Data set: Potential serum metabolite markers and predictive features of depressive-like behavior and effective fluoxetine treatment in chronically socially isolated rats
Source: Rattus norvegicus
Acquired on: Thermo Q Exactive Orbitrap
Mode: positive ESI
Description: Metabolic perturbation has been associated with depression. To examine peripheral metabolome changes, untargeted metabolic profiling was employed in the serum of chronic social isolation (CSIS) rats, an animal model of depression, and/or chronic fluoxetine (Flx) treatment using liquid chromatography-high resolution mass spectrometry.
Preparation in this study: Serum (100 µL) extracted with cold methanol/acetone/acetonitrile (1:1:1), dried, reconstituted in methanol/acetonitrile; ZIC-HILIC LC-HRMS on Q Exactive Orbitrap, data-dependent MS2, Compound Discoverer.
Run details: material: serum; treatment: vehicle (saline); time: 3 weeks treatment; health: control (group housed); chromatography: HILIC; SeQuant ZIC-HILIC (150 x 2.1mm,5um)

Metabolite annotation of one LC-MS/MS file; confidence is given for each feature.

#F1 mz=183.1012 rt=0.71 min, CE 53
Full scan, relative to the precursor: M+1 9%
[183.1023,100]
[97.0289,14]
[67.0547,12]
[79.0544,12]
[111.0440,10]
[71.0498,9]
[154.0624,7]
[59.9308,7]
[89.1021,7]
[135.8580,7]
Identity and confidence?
C10H15O3+; most likely C10H14O3 as [M+H]+. No structure assigned.
Possible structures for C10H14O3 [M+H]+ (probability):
  Isogermicidin B, CCCc1cc(O)c(CC)c(=O)o1 (17%)
  4-hydroxy-3,6-dimethyl-5-propylpyran-2-one, CCCc1c(C)oc(=O)c(C)c1O (5%)
  something else (78%)
Peak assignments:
  m/z 183.1023 C10H15O3+ (precursor)
  m/z 154.0624 C8H10O3+•
  m/z 111.0440 C6H7O2+ loss of C4H8O
  m/z 97.0289 C5H5O2+ loss of C5H10O
  m/z 79.0544 C6H7+
  m/z 71.0498 C4H7O+
  m/z 67.0547 C5H7+

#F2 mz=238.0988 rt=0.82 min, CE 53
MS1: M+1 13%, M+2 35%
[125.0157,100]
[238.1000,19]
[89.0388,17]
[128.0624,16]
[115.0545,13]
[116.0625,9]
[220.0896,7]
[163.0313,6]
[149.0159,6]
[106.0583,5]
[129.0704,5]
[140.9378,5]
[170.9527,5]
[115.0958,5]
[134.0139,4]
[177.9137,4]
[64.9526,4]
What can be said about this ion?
The ion is C13H17ClNO+. Class: Benzene and substituted derivatives.
Peak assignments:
  m/z 238.1000 C13H17ClNO+ (precursor)
  m/z 220.0896 C13H15ClN+ loss of H2O
  m/z 163.0313 C10H8Cl+ loss of C3H9NO
  m/z 149.0159 C9H6Cl+ loss of C4H11NO
  m/z 129.0704 C10H9+
  m/z 128.0624 C10H8+•
  m/z 125.0157 C7H6Cl+
  m/z 115.0545 C9H7+
  m/z 89.0388 C7H5+

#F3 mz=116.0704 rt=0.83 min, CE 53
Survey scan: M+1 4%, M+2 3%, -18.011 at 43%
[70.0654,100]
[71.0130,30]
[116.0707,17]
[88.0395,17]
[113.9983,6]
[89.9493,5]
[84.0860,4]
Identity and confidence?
C5H10NO2+; most likely C5H9NO2 as [M+H]+. No structure assigned. Class: Carboxylic acids and derivatives.
Possible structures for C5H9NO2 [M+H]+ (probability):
  Proline, O=C(O)C1CCCN1 (41%)
  something else (59%)
Peak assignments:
  m/z 116.0707 C5H10NO2+ (precursor)
  m/z 88.0395 C3H6NO2+ loss of C2H4
  m/z 71.0130 C3H3O2+ loss of C2H7N
  m/z 70.0654 C4H8N+ loss of CH2O2

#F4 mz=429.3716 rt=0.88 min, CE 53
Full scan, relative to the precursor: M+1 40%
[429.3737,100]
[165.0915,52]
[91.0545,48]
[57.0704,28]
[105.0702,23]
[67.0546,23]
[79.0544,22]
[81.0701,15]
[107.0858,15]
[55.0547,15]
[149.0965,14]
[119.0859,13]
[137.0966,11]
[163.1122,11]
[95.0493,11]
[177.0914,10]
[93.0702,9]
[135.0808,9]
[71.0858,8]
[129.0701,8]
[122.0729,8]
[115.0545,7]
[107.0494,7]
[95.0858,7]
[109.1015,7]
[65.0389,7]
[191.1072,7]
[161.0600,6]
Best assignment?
The ion is C29H49O2+.
Peak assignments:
  m/z 429.3737 C29H49O2+ (precursor)
  m/z 191.1072 C12H15O2+
  m/z 177.0914 C11H13O2+
  m/z 165.0915 C10H13O2+
  m/z 163.1122 C11H15O+
  m/z 161.0600 C10H9O2+
  m/z 149.0965 C10H13O+
  m/z 137.0966 C9H13O+
  m/z 135.0808 C9H11O+
  m/z 129.0701 C10H9+
  m/z 122.0729 C8H10O+•
  m/z 119.0859 C9H11+
  m/z 115.0545 C9H7+
  m/z 109.1015 C8H13+
  m/z 107.0858 C8H11+
  m/z 107.0494 C7H7O+
  m/z 105.0702 C8H9+
  m/z 95.0858 C7H11+
  m/z 95.0493 C6H7O+
  m/z 93.0702 C7H9+
  m/z 91.0545 C7H7+
  m/z 81.0701 C6H9+
  m/z 79.0544 C6H7+
  m/z 71.0858 C5H11+
  m/z 67.0546 C5H7+
  m/z 65.0389 C5H5+
  m/z 57.0704 C4H9+
  m/z 55.0547 C4H7+

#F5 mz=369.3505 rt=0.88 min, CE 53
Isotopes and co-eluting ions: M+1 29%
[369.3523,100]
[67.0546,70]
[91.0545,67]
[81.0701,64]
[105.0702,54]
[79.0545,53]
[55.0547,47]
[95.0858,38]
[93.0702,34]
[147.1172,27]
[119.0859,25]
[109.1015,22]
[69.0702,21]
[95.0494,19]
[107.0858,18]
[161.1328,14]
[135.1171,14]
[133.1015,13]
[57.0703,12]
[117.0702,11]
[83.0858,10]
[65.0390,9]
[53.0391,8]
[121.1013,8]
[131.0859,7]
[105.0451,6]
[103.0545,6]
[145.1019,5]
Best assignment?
The ion is C27H45+.
Peak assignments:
  m/z 369.3523 C27H45+ (precursor)
  m/z 161.1328 C12H17+
  m/z 147.1172 C11H15+
  m/z 145.1019 C11H13+
  m/z 135.1171 C10H15+
  m/z 133.1015 C10H13+
  m/z 131.0859 C10H11+
  m/z 121.1013 C9H13+
  m/z 119.0859 C9H11+
  m/z 117.0702 C9H9+
  m/z 109.1015 C8H13+
  m/z 107.0858 C8H11+
  m/z 105.0702 C8H9+
  m/z 103.0545 C8H7+
  m/z 95.0858 C7H11+
  m/z 93.0702 C7H9+
  m/z 91.0545 C7H7+
  m/z 83.0858 C6H11+
  m/z 81.0701 C6H9+
  m/z 79.0545 C6H7+
  m/z 69.0702 C5H9+
  m/z 67.0546 C5H7+
  m/z 65.0390 C5H5+
  m/z 57.0703 C4H9+
  m/z 55.0547 C4H7+
  m/z 53.0391 C4H5+

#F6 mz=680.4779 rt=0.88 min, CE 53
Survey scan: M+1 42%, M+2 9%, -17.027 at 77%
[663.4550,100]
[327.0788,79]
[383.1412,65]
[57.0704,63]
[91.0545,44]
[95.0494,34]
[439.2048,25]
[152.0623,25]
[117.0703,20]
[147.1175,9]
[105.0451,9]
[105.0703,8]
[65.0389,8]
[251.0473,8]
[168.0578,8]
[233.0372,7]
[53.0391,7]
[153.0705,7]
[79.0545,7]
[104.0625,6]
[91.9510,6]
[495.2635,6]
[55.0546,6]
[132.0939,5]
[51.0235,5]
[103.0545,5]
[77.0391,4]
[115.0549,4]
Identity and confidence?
The ion is C42H67NO4P+.
Peak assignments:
  m/z 663.4550 C42H64O4P+ loss of NH3
  m/z 439.2048 C26H32O4P+
  m/z 383.1412 C22H24O4P+
  m/z 327.0788 C18H16O4P+
  m/z 251.0473 C12H12O4P+
  m/z 233.0372 C12H10O3P+
  m/z 153.0705 C12H9+
  m/z 147.1175 C11H15+
  m/z 117.0703 C9H9+
  m/z 105.0703 C8H9+
  m/z 103.0545 C8H7+
  m/z 95.0494 C6H7O+
  m/z 91.0545 C7H7+
  m/z 79.0545 C6H7+
  m/z 77.0391 C6H5+
  m/z 65.0389 C5H5+
  m/z 57.0704 C4H9+
  m/z 55.0546 C4H7+
  m/z 53.0391 C4H5+
  m/z 51.0235 C4H3+

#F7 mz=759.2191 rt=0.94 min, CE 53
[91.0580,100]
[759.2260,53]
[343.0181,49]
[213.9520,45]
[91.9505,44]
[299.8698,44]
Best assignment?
Unassigned.

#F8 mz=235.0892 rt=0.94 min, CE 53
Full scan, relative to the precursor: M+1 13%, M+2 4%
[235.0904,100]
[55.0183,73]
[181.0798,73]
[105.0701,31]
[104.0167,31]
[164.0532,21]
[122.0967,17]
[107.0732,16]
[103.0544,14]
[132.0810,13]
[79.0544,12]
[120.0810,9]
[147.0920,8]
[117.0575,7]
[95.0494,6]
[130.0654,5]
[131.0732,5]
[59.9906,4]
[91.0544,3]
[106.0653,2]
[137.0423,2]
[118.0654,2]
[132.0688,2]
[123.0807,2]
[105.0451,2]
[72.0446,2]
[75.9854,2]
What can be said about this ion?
C12H15N2OS+; most likely C12H14N2OS as [M+H]+. No structure assigned. Class: Benzene and substituted derivatives.
Possible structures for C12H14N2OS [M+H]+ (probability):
  2-(2,6-dimethylphenyl)imino-1,3-thiazinan-4-one, Cc1cccc(C)c1N=C1NC(=O)CCS1 (49%)
  2-(2,4-dimethylphenyl)imino-1,3-thiazinan-4-one, Cc1ccc(N=C2NC(=O)CCS2)c(C)c1 (13%)
  something else (38%)
Peak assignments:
  m/z 235.0904 C12H15N2OS+ (precursor)
  m/z 181.0798 C9H13N2S+ loss of C3H2O
  m/z 164.0532 C9H10NS+ loss of C3H5NO
  m/z 147.0920 C9H11N2+ loss of C3H4OS
  m/z 132.0810 C9H10N+
  m/z 130.0654 C9H8N+
  m/z 122.0967 C8H12N+
  m/z 120.0810 C8H10N+
  m/z 107.0732 C7H9N+•
  m/z 105.0701 C8H9+
  m/z 104.0167 C3H6NOS+
  m/z 103.0544 C8H7+
  m/z 95.0494 C6H7O+
  m/z 91.0544 C7H7+
  m/z 79.0544 C6H7+
  m/z 59.9906 CH2NS+
  m/z 55.0183 C3H3O+

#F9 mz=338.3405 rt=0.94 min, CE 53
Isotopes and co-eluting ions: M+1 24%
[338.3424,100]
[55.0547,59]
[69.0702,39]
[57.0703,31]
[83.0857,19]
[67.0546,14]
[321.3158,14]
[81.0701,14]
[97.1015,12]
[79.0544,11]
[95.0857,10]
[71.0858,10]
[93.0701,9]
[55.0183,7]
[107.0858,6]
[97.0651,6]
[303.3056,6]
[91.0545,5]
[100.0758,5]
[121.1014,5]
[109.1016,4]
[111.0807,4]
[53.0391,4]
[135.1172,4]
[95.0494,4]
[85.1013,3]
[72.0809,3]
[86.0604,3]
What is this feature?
[M+H]+ of C22H43NO. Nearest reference: FA 22:1 amide; the fit is partial. (fatty acid amide).
Peak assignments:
  m/z 338.3424 C22H44NO+ (precursor)
  m/z 321.3158 C22H41O+ loss of NH3
  m/z 303.3056 C22H39+ loss of H2O + NH3
  m/z 135.1172 C10H15+
  m/z 121.1014 C9H13+
  m/z 111.0807 C7H11O+
  m/z 109.1016 C8H13+
  m/z 107.0858 C8H11+
  m/z 100.0758 C5H10NO+
  m/z 97.1015 C7H13+
  m/z 97.0651 C6H9O+
  m/z 95.0857 C7H11+
  m/z 93.0701 C7H9+
  m/z 86.0604 C4H8NO+
  m/z 85.1013 C6H13+
  m/z 83.0857 C6H11+
  m/z 81.0701 C6H9+
  m/z 79.0544 C6H7+
  m/z 71.0858 C5H11+
  m/z 69.0702 C5H9+
  m/z 67.0546 C5H7+
  m/z 57.0703 C4H9+
  m/z 55.0547 C4H7+

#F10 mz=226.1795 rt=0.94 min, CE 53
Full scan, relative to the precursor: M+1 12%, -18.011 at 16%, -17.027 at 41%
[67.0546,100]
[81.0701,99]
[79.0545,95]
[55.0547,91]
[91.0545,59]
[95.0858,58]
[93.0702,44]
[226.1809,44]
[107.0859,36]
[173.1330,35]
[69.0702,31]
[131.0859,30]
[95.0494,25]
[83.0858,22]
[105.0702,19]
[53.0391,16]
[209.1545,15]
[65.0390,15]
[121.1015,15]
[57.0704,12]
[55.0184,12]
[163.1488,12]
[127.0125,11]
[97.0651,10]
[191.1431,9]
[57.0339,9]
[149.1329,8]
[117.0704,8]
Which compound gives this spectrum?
The ion is C13H24NO2+.
Peak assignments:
  m/z 226.1809 C13H24NO2+ (precursor)
  m/z 209.1545 C13H21O2+ loss of NH3
  m/z 191.1431 C13H19O+ loss of H2O + NH3
  m/z 173.1330 C13H17+ loss of 2 H2O + NH3
  m/z 163.1488 C12H19+ loss of CH5NO2
  m/z 149.1329 C11H17+ loss of C2H7NO2
  m/z 131.0859 C10H11+ loss of C3H13NO2
  m/z 121.1015 C9H13+
  m/z 117.0704 C9H9+
  m/z 107.0859 C8H11+
  m/z 105.0702 C8H9+
  m/z 97.0651 C6H9O+
  m/z 95.0858 C7H11+
  m/z 95.0494 C6H7O+
  m/z 93.0702 C7H9+
  m/z 91.0545 C7H7+
  m/z 83.0858 C6H11+
  m/z 81.0701 C6H9+
  m/z 79.0545 C6H7+
  m/z 69.0702 C5H9+
  m/z 67.0546 C5H7+
  m/z 65.0390 C5H5+
  m/z 57.0704 C4H9+
  m/z 57.0339 C3H5O+
  m/z 55.0547 C4H7+
  m/z 55.0184 C3H3O+
  m/z 53.0391 C4H5+

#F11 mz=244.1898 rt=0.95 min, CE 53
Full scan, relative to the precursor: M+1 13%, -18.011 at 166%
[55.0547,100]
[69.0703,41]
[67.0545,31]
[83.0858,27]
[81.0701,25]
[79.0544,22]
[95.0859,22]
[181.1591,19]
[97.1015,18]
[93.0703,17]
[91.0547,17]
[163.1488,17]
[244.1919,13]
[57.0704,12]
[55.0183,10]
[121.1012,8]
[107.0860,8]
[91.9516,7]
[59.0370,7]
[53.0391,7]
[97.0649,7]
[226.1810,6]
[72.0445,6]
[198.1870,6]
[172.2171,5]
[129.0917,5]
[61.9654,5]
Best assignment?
The ion is C13H26NO3+.
Peak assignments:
  m/z 244.1919 C13H26NO3+ (precursor)
  m/z 226.1810 C13H24NO2+ loss of H2O
  m/z 181.1591 C12H21O+ loss of CH5NO2
  m/z 163.1488 C12H19+ loss of CH7NO3
  m/z 129.0917 C7H13O2+
  m/z 121.1012 C9H13+
  m/z 107.0860 C8H11+
  m/z 97.1015 C7H13+
  m/z 97.0649 C6H9O+
  m/z 95.0859 C7H11+
  m/z 93.0703 C7H9+
  m/z 91.0547 C7H7+
  m/z 83.0858 C6H11+
  m/z 81.0701 C6H9+
  m/z 79.0544 C6H7+
  m/z 72.0445 C3H6NO+
  m/z 69.0703 C5H9+
  m/z 67.0545 C5H7+
  m/z 57.0704 C4H9+
  m/z 55.0547 C4H7+
  m/z 55.0183 C3H3O+
  m/z 53.0391 C4H5+

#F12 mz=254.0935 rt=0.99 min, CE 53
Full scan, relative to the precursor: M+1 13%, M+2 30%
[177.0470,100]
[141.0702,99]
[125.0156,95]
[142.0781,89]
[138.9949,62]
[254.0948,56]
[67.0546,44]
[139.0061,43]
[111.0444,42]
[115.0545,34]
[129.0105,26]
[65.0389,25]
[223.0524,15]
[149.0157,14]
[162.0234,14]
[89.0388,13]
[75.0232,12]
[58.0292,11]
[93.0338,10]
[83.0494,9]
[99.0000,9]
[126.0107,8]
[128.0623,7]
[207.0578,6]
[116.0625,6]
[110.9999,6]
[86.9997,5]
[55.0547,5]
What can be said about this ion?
C13H17ClNO2+; most likely C13H16ClNO2 as [M+H]+. No structure assigned.
Possible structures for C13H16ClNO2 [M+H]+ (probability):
  Cyclohexanone, 2-(2-chlorophenyl)-6-hydroxy-2-(methylamino), CNC1(c2ccccc2Cl)CCCC(O)C1=O (35%)
  CNC1(c2ccccc2Cl)CCC(O)CC1=O (12%)
  something else (53%)
Peak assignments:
  m/z 254.0948 C13H17ClNO2+ (precursor)
  m/z 223.0524 C12H12ClO2+ loss of CH5N
  m/z 207.0578 C12H12ClO+ loss of CH5NO
  m/z 177.0470 C11H10Cl+ loss of C2H7NO2
  m/z 162.0234 C10H7Cl+•
  m/z 149.0157 C9H6Cl+
  m/z 142.0781 C11H10+•
  m/z 141.0702 C11H9+
  m/z 138.9949 C7H4ClO+
  m/z 129.0105 C6H6ClO+
  m/z 126.0107 C6H5ClN+
  m/z 125.0156 C7H6Cl+
  m/z 115.0545 C9H7+
  m/z 111.0444 C6H7O2+
  m/z 110.9999 C6H4Cl+
  m/z 99.0000 C5H4Cl+
  m/z 93.0338 C6H5O+
  m/z 89.0388 C7H5+
  m/z 86.9997 C4H4Cl+
  m/z 83.0494 C5H7O+
  m/z 67.0546 C5H7+
  m/z 65.0389 C5H5+
  m/z 58.0292 C2H4NO+
  m/z 55.0547 C4H7+
